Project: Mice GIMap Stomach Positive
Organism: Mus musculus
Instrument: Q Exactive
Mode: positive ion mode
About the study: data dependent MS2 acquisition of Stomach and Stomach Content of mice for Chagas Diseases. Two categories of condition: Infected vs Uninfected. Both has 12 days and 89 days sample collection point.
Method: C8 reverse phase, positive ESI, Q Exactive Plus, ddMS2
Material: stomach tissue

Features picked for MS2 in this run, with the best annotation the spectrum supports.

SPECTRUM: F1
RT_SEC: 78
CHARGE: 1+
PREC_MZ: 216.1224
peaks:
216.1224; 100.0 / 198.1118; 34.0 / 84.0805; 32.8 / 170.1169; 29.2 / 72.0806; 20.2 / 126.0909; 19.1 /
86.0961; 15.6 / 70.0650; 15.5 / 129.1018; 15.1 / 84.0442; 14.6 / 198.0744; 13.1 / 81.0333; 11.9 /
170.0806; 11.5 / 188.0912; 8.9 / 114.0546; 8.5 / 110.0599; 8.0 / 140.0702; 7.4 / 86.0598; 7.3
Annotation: Likely formula C10H17NO4 ([M+H]+, ion C10H18NO4+). Estimated probability 0.82.
Assigned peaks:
  70.0650: C4H8N+
  72.0806: C4H10N+
  81.0333: C5H5O+
  84.0442: C4H6NO+
  84.0805: C5H10N+
  86.0598: C4H8NO+
  86.0961: C5H12N+
  110.0599: C6H8NO+
  114.0546: C5H8NO2+
  126.0909: C7H12NO+
  140.0702: C7H10NO2+
  170.0806: C8H12NO3+
  170.1169: C9H16NO2+
  188.0912: C8H14NO4+
  198.1118: C10H16NO3+
  216.1224: precursor
Candidates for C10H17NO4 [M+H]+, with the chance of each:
  1-(2-hydroxy-3-methylbutanoyl)pyrrolidine-2-carboxylic acid, CC(C)C(O)C(=O)N1CCCC1C(=O)O: 6%
  3-methyl-2-(4-oxopentanoylamino)butanoic acid, CC(=O)CCC(=O)NC(C(=O)O)C(C)C: 4%
  none of these: 90%

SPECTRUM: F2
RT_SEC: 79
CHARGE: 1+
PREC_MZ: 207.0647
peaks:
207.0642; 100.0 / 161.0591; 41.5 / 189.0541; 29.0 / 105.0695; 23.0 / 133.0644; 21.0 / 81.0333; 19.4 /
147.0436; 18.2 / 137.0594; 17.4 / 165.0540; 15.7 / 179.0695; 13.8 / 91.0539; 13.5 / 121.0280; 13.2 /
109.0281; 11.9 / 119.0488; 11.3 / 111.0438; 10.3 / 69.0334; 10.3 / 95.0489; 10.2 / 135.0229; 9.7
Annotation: The ion is best explained as C11H11O4+.
Assigned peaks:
  69.0334: C4H5O+
  81.0333: C5H5O+
  91.0539: C7H7+
  95.0489: C6H7O+
  105.0695: C8H9+
  109.0281: C6H5O2+
  111.0438: C6H7O2+
  119.0488: C8H7O+
  121.0280: C7H5O2+
  133.0644: C9H9O+
  137.0594: C8H9O2+
  147.0436: C9H7O2+
  161.0591: C10H9O2+
  165.0540: C9H9O3+
  179.0695: C10H11O3+
  189.0541: C11H9O3+
  207.0642: precursor

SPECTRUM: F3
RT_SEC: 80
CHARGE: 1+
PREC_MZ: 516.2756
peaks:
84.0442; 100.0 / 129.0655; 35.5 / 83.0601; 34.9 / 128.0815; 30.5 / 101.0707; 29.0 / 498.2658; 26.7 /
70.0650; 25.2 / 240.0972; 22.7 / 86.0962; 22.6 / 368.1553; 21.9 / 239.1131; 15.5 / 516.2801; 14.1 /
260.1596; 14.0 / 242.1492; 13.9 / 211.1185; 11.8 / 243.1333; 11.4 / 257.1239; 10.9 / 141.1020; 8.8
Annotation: Likely formula C21H37N7O8 ([M+H]+, ion C21H38N7O8+). Class: Polypeptides. Estimated probability 0.94.
Assigned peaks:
  70.0650: C4H8N+
  83.0601: C4H7N2+
  84.0442: C4H6NO+
  86.0962: C5H12N+
  101.0707: C4H9N2O+
  128.0815: C5H10N3O+
  129.0655: C5H9N2O2+
  141.1020: C7H13N2O+
  211.1185: C9H15N4O2+
  239.1131: C10H15N4O3+
  240.0972: C10H14N3O4+
  242.1492: C11H20N3O3+
  243.1333: C11H19N2O4+
  257.1239: C10H17N4O4+
  260.1596: C11H22N3O4+
  368.1553: C15H22N5O6+
  498.2658: C21H36N7O7+
  516.2801: precursor
Candidates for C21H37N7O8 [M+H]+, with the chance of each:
  CC(C)CC(NC(=O)C(CCC(N)=O)NC(=O)C(CCC(N)=O)NC(=O)C(N)CCC(N)=O)C(=O)O (in silico): 7%
  CCC(C)C(NC(=O)C(CCC(N)=O)NC(=O)C(CCC(N)=O)NC(=O)C(N)CCC(N)=O)C(=O)O (in silico): 5%
  none of these: 88%

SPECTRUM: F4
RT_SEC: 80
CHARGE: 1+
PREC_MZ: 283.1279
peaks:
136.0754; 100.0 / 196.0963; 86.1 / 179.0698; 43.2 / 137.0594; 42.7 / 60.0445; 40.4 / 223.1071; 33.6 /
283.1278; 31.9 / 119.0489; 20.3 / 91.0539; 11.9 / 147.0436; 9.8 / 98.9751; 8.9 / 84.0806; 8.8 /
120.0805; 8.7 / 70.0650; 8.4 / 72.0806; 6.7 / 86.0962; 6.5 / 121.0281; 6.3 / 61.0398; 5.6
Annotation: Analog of Ser-Tyr (NC(CO)C(=O)NC(Cc1ccc(O)cc1)C(=O)O); mass difference +14.0157, +CH2. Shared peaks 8, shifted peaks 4. Likely C13H18N2O5, observed as [M+H]+. Likely change: one more CH2 (methylated form or homolog). Treat the relationship as a lead only.
Assigned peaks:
  60.0445: C2H6NO+
  119.0489: C8H7O+
  136.0754: C8H10NO+
  137.0594: C8H9O2+
  147.0436: C9H7O2+
  179.0698: C10H11O3+
  196.0963: C10H14NO3+
  223.1071: C11H15N2O3+
  283.1278: precursor

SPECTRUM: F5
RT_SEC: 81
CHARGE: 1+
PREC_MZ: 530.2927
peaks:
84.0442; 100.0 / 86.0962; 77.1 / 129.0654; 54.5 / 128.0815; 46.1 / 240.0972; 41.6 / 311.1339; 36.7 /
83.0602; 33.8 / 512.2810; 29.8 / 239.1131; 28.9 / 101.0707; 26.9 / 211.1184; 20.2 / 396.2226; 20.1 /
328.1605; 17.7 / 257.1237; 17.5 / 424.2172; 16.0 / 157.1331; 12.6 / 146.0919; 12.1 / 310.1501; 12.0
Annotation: Likely formula C22H39N7O8 ([M+H]+, ion C22H40N7O8+). Class: Polypeptides. Estimated probability 0.98.
Assigned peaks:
  83.0602: C4H7N2+
  84.0442: C4H6NO+
  86.0962: C5H12N+
  101.0707: C4H9N2O+
  128.0815: C5H10N3O+
  129.0654: C5H9N2O2+
  146.0919: C5H12N3O2+
  157.1331: C8H17N2O+
  211.1184: C9H15N4O2+
  239.1131: C10H15N4O3+
  240.0972: C10H14N3O4+
  257.1237: C10H17N4O4+
  310.1501: C13H20N5O4+
  311.1339: C13H19N4O5+
  328.1605: C13H22N5O5+
  396.2226: C18H30N5O5+
  424.2172: C19H30N5O6+
  512.2810: C22H38N7O7+

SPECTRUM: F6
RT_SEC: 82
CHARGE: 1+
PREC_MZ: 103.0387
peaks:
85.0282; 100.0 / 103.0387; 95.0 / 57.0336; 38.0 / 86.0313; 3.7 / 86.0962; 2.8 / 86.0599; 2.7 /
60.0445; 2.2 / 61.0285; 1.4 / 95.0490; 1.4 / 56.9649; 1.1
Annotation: Tentative composition C4H7O3+. Estimated probability 0.58.
Assigned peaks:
  57.0336: C3H5O+
  85.0282: C4H5O2+
  103.0387: precursor

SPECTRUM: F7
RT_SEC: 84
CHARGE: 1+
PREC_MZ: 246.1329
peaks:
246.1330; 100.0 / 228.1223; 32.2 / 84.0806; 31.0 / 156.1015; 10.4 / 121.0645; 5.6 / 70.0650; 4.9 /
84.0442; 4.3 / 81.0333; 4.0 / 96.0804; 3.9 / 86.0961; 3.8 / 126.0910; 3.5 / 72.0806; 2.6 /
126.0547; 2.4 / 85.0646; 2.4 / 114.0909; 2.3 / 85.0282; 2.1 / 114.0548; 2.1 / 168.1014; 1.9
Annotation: The ion is C11H20NO5+. Estimated probability 0.99.
Assigned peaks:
  70.0650: C4H8N+
  72.0806: C4H10N+
  81.0333: C5H5O+
  84.0442: C4H6NO+
  84.0806: C5H10N+
  85.0282: C4H5O2+
  85.0646: C5H9O+
  86.0961: C5H12N+
  96.0804: C6H10N+
  114.0548: C5H8NO2+
  114.0909: C6H12NO+
  121.0645: C8H9O+
  126.0547: C6H8NO2+
  126.0910: C7H12NO+
  156.1015: C8H14NO2+
  168.1014: C9H14NO2+
  228.1223: C11H18NO4+
  246.1330: precursor

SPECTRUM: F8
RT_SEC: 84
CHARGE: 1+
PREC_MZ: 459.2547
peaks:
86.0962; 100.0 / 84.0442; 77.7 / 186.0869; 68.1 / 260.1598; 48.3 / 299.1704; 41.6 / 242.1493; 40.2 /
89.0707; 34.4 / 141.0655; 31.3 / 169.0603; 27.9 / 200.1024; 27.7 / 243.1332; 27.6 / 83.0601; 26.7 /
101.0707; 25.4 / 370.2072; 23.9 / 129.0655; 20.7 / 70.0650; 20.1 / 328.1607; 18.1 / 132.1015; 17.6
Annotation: Likely formula C19H34N6O7 ([M+H]+, ion C19H35N6O7+). Estimated probability 0.92.
Assigned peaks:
  70.0650: C4H8N+
  83.0601: C4H7N2+
  84.0442: C4H6NO+
  86.0962: C5H12N+
  89.0707: C3H9N2O+
  101.0707: C4H9N2O+
  129.0655: C5H9N2O2+
  132.1015: C6H14NO2+
  141.0655: C6H9N2O2+
  169.0603: C7H9N2O3+
  186.0869: C7H12N3O3+
  200.1024: C8H14N3O3+
  242.1493: C11H20N3O3+
  243.1332: C11H19N2O4+
  260.1598: C11H22N3O4+
  299.1704: C13H23N4O4+
  328.1607: C13H22N5O5+
  370.2072: C16H28N5O5+

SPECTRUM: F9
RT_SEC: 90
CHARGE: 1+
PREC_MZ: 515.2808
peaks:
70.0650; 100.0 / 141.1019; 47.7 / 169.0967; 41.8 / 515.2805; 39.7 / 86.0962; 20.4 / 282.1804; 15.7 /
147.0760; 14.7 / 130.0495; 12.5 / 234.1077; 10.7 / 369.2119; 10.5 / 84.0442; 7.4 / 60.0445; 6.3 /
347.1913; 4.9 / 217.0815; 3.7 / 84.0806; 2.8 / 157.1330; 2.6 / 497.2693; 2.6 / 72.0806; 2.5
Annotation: Likely formula C22H38N6O8 ([M+H]+, ion C22H39N6O8+). Class: Polypeptides. Estimated probability 1.00.
Assigned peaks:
  60.0445: C2H6NO+
  70.0650: C4H8N+
  84.0442: C4H6NO+
  86.0962: C5H12N+
  130.0495: C5H8NO3+
  141.1019: C7H13N2O+
  147.0760: C5H11N2O3+
  169.0967: C8H13N2O2+
  234.1077: C8H16N3O5+
  282.1804: C14H24N3O3+
  347.1913: C14H27N4O6+
  369.2119: C17H29N4O5+
  515.2805: precursor
Candidates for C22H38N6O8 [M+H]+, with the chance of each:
  CC(C)CC(NC(=O)C(C)NC(=O)C1CCCN1)C(=O)NC(CO)C(=O)NC(CCC(N)=O)C(=O)O (in silico): 15%
  none of these: 85%

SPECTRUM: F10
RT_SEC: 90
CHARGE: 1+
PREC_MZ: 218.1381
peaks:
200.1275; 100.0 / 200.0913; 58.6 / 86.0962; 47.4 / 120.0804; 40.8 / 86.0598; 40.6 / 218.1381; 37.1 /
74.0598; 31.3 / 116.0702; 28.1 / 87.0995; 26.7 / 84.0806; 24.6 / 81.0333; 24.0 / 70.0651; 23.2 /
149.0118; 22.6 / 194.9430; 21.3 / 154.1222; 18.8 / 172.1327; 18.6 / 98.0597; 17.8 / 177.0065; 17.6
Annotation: The ion is C10H20NO4+. Estimated probability 0.99.
Assigned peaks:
  70.0651: C4H8N+
  74.0598: C3H8NO+
  81.0333: C5H5O+
  84.0806: C5H10N+
  86.0598: C4H8NO+
  86.0962: C5H12N+
  98.0597: C5H8NO+
  116.0702: C5H10NO2+
  120.0804: C8H10N+
  154.1222: C9H16NO+
  172.1327: C9H18NO2+
  200.1275: C10H18NO3+
  218.1381: precursor

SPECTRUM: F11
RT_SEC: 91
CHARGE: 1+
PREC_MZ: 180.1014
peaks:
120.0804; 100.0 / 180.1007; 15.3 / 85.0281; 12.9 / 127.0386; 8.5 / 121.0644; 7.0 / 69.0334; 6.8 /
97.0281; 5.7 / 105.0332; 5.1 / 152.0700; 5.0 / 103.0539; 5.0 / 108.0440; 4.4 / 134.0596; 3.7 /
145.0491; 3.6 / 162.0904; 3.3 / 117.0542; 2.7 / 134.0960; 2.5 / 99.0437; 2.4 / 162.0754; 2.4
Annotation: Likely formula C10H13NO2 ([M+H]+, ion C10H14NO2+). Estimated probability 0.84.
Assigned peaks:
  69.0334: C4H5O+
  85.0281: C4H5O2+
  97.0281: C5H5O2+
  103.0539: C8H7+
  105.0332: C7H5O+
  108.0440: C6H6NO+
  120.0804: C8H10N+
  121.0644: C8H9O+
  152.0700: C8H10NO2+
  180.1007: precursor
Candidates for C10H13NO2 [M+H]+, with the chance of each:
  Methyl l-phenylalaninate, COC(=O)C(N)Cc1ccccc1: 37%
  none of these: 63%

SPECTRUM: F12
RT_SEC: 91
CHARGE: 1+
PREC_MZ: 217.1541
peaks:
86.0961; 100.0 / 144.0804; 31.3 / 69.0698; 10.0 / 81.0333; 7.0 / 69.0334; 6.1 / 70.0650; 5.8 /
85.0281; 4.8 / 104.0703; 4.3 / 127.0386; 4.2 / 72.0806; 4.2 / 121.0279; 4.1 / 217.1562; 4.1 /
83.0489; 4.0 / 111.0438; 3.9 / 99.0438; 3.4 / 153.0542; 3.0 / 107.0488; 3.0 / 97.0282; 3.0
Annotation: Likely formula C10H20N2O3 ([M+H]+, ion C10H21N2O3+). Class: Carboxylic acids and derivatives. Estimated probability 0.94.
Assigned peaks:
  69.0334: C4H5O+
  69.0698: C5H9+
  70.0650: C4H8N+
  72.0806: C4H10N+
  81.0333: C5H5O+
  83.0489: C5H7O+
  85.0281: C4H5O2+
  86.0961: C5H12N+
  104.0703: C4H10NO2+
  217.1562: precursor

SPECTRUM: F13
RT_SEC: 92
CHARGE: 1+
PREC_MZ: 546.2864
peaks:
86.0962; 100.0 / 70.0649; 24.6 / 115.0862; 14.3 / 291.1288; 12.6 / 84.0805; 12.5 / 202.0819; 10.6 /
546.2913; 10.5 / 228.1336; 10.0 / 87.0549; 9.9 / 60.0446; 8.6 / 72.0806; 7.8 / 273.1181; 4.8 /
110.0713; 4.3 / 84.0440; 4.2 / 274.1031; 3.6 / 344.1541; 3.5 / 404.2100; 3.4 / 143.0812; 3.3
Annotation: Likely formula C22H39N7O9 ([M+H]+, ion C22H40N7O9+). Class: Polypeptides. Estimated probability 0.97.
Assigned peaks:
  60.0446: C2H6NO+
  70.0649: C4H8N+
  72.0806: C4H10N+
  84.0440: C4H6NO+
  84.0805: C5H10N+
  86.0962: C5H12N+
  87.0549: C3H7N2O+
  110.0713: C5H8N3+
  115.0862: C5H11N2O+
  202.0819: C7H12N3O4+
  228.1336: C10H18N3O3+
  291.1288: C10H19N4O6+
  546.2913: precursor
Candidates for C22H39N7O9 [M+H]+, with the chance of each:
  CC(C)CC(NC(=O)C(C)NC(=O)C(C)N)C(=O)NC(CC(N)=O)C(=O)NC(CO)C(=O)NC(C)C(=O)O (in silico): 14%
  none of these: 86%

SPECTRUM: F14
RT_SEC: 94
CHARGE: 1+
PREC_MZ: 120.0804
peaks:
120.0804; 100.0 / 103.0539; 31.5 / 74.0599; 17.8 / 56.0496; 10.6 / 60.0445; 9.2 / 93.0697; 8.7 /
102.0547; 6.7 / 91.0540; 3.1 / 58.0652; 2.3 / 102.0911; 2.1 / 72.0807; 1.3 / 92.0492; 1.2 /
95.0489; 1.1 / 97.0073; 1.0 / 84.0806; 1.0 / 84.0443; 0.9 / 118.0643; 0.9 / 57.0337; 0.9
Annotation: The ion is C8H10N+. May be an in-source fragment. Estimated probability 1.00.
Assigned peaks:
  56.0496: C3H6N+
  91.0540: C7H7+
  93.0697: C7H9+
  103.0539: C8H7+
  120.0804: precursor

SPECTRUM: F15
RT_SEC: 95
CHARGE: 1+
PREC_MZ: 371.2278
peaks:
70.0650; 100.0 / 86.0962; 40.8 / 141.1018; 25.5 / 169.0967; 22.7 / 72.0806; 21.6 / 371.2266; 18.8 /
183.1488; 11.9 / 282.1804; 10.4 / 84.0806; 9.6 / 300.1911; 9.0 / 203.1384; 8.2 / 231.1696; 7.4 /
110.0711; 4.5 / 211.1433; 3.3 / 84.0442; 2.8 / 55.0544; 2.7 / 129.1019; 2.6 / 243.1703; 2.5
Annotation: Likely formula C17H30N4O5 ([M+H]+, ion C17H31N4O5+). Class: Polypeptides. Estimated probability 0.99.
Assigned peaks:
  70.0650: C4H8N+
  72.0806: C4H10N+
  84.0806: C5H10N+
  86.0962: C5H12N+
  110.0711: C5H8N3+
  141.1018: C7H13N2O+
  169.0967: C8H13N2O2+
  183.1488: C10H19N2O+
  203.1384: C9H19N2O3+
  231.1696: C11H23N2O3+
  282.1804: C14H24N3O3+
  300.1911: C14H26N3O4+
  371.2266: precursor
Candidates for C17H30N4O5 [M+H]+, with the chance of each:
  CCC(C)C(NC(=O)C1CCCN1C(=O)C(C)N)C(=O)NC(C)C(=O)O (in silico): 19%
  none of these: 81%

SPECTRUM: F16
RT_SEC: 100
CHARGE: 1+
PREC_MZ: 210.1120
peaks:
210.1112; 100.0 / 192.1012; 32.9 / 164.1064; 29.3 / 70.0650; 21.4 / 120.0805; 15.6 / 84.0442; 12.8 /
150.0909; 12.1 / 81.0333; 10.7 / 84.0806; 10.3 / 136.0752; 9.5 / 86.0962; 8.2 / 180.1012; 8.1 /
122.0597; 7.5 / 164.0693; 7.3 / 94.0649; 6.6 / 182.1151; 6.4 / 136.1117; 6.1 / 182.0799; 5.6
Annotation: The ion is C11H16NO3+. Estimated probability 0.97.
Assigned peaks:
  70.0650: C4H8N+
  81.0333: C5H5O+
  84.0442: C4H6NO+
  84.0806: C5H10N+
  86.0962: C5H12N+
  94.0649: C6H8N+
  120.0805: C8H10N+
  122.0597: C7H8NO+
  136.0752: C8H10NO+
  136.1117: C9H14N+
  150.0909: C9H12NO+
  164.0693: C9H10NO2+
  164.1064: C10H14NO+
  180.1012: C10H14NO2+
  182.0799: C9H12NO3+
  192.1012: C11H14NO2+
  210.1112: precursor

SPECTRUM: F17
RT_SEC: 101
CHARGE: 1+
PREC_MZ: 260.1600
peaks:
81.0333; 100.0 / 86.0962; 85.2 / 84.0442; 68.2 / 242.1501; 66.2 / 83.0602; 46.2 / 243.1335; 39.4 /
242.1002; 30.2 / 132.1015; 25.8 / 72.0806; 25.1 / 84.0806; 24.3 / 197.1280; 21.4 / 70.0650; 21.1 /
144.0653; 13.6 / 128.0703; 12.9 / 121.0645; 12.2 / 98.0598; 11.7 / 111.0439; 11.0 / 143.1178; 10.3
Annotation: Likely formula C11H21N3O4 ([M+H]+, ion C11H22N3O4+). Class: Carboxylic acids and derivatives. Estimated probability 0.99.
Assigned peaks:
  70.0650: C4H8N+
  72.0806: C4H10N+
  81.0333: C5H5O+
  83.0602: C4H7N2+
  84.0442: C4H6NO+
  84.0806: C5H10N+
  86.0962: C5H12N+
  98.0598: C5H8NO+
  111.0439: C6H7O2+
  121.0645: C8H9O+
  128.0703: C6H10NO2+
  132.1015: C6H14NO2+
  143.1178: C7H15N2O+
  144.0653: C6H10NO3+
  197.1280: C10H17N2O2+
  242.1501: C11H20N3O3+
  243.1335: C11H19N2O4+
Candidates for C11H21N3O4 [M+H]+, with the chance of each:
  Gln-Ile, CCC(C)C(NC(=O)C(N)CCC(N)=O)C(=O)O: 6%
  Gln-Leu, CC(C)CC(NC(=O)C(N)CCC(N)=O)C(=O)O: 5%
  none of these: 89%

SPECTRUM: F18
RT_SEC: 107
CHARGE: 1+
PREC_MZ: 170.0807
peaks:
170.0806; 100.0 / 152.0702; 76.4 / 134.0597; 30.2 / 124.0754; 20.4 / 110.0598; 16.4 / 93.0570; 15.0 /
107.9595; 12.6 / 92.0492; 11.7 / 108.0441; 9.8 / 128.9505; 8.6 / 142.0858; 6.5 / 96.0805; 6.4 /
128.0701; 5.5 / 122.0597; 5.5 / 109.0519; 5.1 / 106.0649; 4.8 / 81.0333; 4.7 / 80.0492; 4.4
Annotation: The ion is C8H12NO3+. Estimated probability 0.99.
Assigned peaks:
  80.0492: C5H6N+
  81.0333: C5H5O+
  92.0492: C6H6N+
  93.0570: C6H7N+•
  96.0805: C6H10N+
  106.0649: C7H8N+
  108.0441: C6H6NO+
  110.0598: C6H8NO+
  122.0597: C7H8NO+
  124.0754: C7H10NO+
  128.0701: C6H10NO2+
  134.0597: C8H8NO+
  142.0858: C7H12NO2+
  152.0702: C8H10NO2+
  170.0806: precursor

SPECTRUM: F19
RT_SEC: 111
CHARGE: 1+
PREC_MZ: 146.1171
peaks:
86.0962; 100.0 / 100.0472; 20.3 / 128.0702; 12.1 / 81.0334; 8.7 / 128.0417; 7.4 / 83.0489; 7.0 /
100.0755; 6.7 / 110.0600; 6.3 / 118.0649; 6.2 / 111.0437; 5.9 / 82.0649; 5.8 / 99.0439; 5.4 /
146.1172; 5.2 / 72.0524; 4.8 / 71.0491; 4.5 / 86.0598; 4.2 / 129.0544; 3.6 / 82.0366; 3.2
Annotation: The ion is C7H16NO2+. Estimated probability 1.00.
Assigned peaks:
  71.0491: C4H7O+
  82.0649: C5H8N+
  83.0489: C5H7O+
  86.0598: C4H8NO+
  86.0962: C5H12N+
  100.0755: C5H10NO+
  146.1172: precursor

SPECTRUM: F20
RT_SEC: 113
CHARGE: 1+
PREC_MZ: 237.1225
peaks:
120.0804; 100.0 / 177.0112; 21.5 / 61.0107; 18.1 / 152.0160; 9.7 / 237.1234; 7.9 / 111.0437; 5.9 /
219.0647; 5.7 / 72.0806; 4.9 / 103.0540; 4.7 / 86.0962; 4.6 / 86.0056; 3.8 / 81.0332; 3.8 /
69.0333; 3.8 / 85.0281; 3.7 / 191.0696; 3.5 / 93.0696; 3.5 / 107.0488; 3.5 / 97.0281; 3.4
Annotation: Likely formula C12H16N2O3 ([M+H]+, ion C12H17N2O3+). Class: Carboxylic acids and derivatives. Estimated probability 0.93.
Assigned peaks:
  72.0806: C4H10N+
  86.0962: C5H12N+
  103.0540: C8H7+
  111.0437: C6H7O2+
  120.0804: C8H10N+
  237.1234: precursor
Candidates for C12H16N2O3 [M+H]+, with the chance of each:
  Ala-phe, CC(N)C(=O)NC(Cc1ccccc1)C(=O)O: 28%
  beta-Ala-Phe, NCCC(=O)NC(Cc1ccccc1)C(=O)O: 4%
  none of these: 68%

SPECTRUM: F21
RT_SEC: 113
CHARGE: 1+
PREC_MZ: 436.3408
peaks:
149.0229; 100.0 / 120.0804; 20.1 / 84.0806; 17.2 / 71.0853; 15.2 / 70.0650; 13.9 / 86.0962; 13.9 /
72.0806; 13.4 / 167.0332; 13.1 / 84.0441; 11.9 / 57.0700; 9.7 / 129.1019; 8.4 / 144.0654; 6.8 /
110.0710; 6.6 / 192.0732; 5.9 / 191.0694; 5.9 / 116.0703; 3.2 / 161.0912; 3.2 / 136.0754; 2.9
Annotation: The ion is C26H46NO4+. Class: Benzene and substituted derivatives. Estimated probability 0.99.
Assigned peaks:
  57.0700: C4H9+
  71.0853: C5H11+
  149.0229: C8H5O3+
  167.0332: C8H7O4+
  191.0694: C11H11O3+

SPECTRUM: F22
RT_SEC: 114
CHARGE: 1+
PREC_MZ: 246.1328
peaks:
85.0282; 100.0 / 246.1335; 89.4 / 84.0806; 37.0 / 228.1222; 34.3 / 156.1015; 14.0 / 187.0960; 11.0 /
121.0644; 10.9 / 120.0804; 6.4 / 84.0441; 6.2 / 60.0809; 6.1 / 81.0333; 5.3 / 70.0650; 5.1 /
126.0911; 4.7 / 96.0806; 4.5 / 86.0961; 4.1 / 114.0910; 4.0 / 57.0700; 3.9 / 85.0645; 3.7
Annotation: CAR 4:1;O, C11H19NO5, [M+H]+; acylcarnitine by its class-specific fragments.
Assigned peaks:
  60.0809: C3H10N+
  70.0650: C4H8N+
  81.0333: C5H5O+
  84.0441: C4H6NO+
  84.0806: C5H10N+
  85.0282: C4H5O2+
  86.0961: C5H12N+
  96.0806: C6H10N+
  120.0804: C8H10N+
  121.0644: C8H9O+
  126.0911: C7H12NO+
  156.1015: C8H14NO2+
  187.0960: C9H15O4+
  228.1222: C11H18NO4+
  246.1335: precursor

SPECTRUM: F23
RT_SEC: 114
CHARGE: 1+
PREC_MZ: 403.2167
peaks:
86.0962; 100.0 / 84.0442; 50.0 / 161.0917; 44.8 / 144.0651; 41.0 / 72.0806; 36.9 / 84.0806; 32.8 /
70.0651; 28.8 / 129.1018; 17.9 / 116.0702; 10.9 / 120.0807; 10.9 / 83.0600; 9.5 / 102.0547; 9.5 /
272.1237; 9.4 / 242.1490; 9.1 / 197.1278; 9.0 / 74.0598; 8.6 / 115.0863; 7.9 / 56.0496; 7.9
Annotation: Likely formula C17H30N4O7 ([M+H]+, ion C17H31N4O7+). Class: Polypeptides. Estimated probability 0.91.
Assigned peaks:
  56.0496: C3H6N+
  70.0651: C4H8N+
  72.0806: C4H10N+
  74.0598: C3H8NO+
  83.0600: C4H7N2+
  84.0442: C4H6NO+
  84.0806: C5H10N+
  86.0962: C5H12N+
  102.0547: C4H8NO2+
  115.0863: C5H11N2O+
  116.0702: C5H10NO2+
  120.0807: C8H10N+
  129.1018: C6H13N2O+
  144.0651: C6H10NO3+
  161.0917: C6H13N2O3+
  197.1278: C10H17N2O2+
  242.1490: C11H20N3O3+
  272.1237: C11H18N3O5+

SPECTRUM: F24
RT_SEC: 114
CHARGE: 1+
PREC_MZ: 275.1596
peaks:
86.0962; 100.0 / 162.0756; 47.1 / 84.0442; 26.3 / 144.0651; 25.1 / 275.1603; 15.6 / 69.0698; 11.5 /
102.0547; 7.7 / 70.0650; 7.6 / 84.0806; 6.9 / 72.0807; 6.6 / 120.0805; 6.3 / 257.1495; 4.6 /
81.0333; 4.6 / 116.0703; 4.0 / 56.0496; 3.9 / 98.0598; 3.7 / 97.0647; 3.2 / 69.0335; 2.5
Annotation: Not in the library, but it fragments like Leu-Glu (CC(C)CC(N)C(=O)NC(CCC(=O)O)C(=O)O) offset by +14.0157 = +CH2. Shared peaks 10, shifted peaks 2. Formula C12H22N2O5, [M+H]+. Reads as one more CH2 (methylated form or homolog). The scaffold is a hypothesis.
Assigned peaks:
  69.0698: C5H9+
  70.0650: C4H8N+
  72.0807: C4H10N+
  84.0442: C4H6NO+
  84.0806: C5H10N+
  86.0962: C5H12N+
  98.0598: C5H8NO+
  102.0547: C4H8NO2+
  116.0703: C5H10NO2+
  144.0651: C6H10NO3+
  162.0756: C6H12NO4+
  257.1495: C12H21N2O4+
  275.1603: precursor

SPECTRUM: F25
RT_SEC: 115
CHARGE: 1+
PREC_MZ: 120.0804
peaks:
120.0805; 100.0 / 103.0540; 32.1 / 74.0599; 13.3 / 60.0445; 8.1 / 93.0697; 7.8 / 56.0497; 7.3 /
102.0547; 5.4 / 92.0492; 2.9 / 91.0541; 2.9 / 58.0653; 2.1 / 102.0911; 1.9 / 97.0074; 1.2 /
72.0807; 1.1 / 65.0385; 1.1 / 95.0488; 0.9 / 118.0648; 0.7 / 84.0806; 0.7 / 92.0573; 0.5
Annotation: The ion is C8H10N+. Estimated probability 1.00.
Assigned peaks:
  56.0497: C3H6N+
  91.0541: C7H7+
  92.0492: C6H6N+
  93.0697: C7H9+
  103.0540: C8H7+
  120.0805: precursor

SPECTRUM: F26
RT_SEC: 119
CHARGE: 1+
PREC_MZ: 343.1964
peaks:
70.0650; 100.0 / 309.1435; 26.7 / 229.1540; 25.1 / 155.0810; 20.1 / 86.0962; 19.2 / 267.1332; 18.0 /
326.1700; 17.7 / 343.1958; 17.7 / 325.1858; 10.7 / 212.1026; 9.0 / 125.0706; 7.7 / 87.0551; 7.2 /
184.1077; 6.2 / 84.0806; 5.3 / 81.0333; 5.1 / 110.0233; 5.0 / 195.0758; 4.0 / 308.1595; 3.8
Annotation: Likely formula C15H26N4O5 ([M+H]+, ion C15H27N4O5+). Class: Carboxylic acids and derivatives. Estimated probability 0.95.
Assigned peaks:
  70.0650: C4H8N+
  81.0333: C5H5O+
  84.0806: C5H10N+
  86.0962: C5H12N+
  87.0551: C3H7N2O+
  110.0233: C5H4NO2+
  125.0706: C6H9N2O+
  155.0810: C7H11N2O2+
  184.1077: C8H14N3O2+
  212.1026: C9H14N3O3+
  229.1540: C11H21N2O3+
  267.1332: C13H19N2O4+
  325.1858: C15H25N4O4+
  326.1700: C15H24N3O5+
  343.1958: precursor
Candidates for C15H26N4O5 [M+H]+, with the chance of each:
  Asn-Ile-Pro, CCC(C)C(NC(=O)C(N)CC(N)=O)C(=O)N1CCCC1C(=O)O: 12%
  Asn-Leu-Pro, CC(C)CC(NC(=O)C(N)CC(N)=O)C(=O)N1CCCC1C(=O)O: 5%
  none of these: 83%

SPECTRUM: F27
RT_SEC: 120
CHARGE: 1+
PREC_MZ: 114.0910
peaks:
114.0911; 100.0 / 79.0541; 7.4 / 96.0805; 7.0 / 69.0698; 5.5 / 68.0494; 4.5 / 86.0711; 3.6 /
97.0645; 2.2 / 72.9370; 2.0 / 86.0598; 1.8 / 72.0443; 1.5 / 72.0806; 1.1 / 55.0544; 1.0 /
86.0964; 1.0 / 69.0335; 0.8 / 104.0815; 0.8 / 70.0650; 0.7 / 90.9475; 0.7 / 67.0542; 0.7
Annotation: The ion is C6H12NO+. Estimated probability 1.00.
Assigned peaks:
  55.0544: C4H7+
  67.0542: C5H7+
  68.0494: C4H6N+
  69.0335: C4H5O+
  69.0698: C5H9+
  70.0650: C4H8N+
  72.0443: C3H6NO+
  72.0806: C4H10N+
  79.0541: C6H7+
  86.0598: C4H8NO+
  86.0964: C5H12N+
  96.0805: C6H10N+
  97.0645: C6H9O+
  114.0911: precursor

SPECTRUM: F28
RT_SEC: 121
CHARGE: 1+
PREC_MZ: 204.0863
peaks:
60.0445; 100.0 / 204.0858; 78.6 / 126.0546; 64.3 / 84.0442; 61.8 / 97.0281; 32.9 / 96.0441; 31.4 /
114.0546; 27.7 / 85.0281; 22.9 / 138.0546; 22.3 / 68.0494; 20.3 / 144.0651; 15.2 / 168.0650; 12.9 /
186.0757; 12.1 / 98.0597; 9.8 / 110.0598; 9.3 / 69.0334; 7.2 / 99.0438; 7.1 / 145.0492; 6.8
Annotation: The ion is C8H14NO5+. Class: Organooxygen compounds. Estimated probability 1.00.
Assigned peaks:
  60.0445: C2H6NO+
  68.0494: C4H6N+
  69.0334: C4H5O+
  84.0442: C4H6NO+
  85.0281: C4H5O2+
  96.0441: C5H6NO+
  97.0281: C5H5O2+
  98.0597: C5H8NO+
  99.0438: C5H7O2+
  110.0598: C6H8NO+
  114.0546: C5H8NO2+
  126.0546: C6H8NO2+
  138.0546: C7H8NO2+
  144.0651: C6H10NO3+
  145.0492: C6H9O4+
  168.0650: C8H10NO3+
  186.0757: C8H12NO4+
  204.0858: precursor

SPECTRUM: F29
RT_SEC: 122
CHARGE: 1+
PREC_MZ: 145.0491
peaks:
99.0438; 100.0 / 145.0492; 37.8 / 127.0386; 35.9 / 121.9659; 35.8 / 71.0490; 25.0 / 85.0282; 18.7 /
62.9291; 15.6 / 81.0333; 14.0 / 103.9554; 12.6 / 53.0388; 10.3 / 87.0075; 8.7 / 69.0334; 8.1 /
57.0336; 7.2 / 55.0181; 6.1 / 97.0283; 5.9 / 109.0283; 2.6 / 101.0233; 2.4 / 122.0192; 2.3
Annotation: The ion is C6H9O4+. Estimated probability 1.00.
Assigned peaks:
  53.0388: C4H5+
  55.0181: C3H3O+
  57.0336: C3H5O+
  69.0334: C4H5O+
  71.0490: C4H7O+
  81.0333: C5H5O+
  85.0282: C4H5O2+
  87.0075: C3H3O3+
  97.0283: C5H5O2+
  99.0438: C5H7O2+
  127.0386: C6H7O3+
  145.0492: precursor
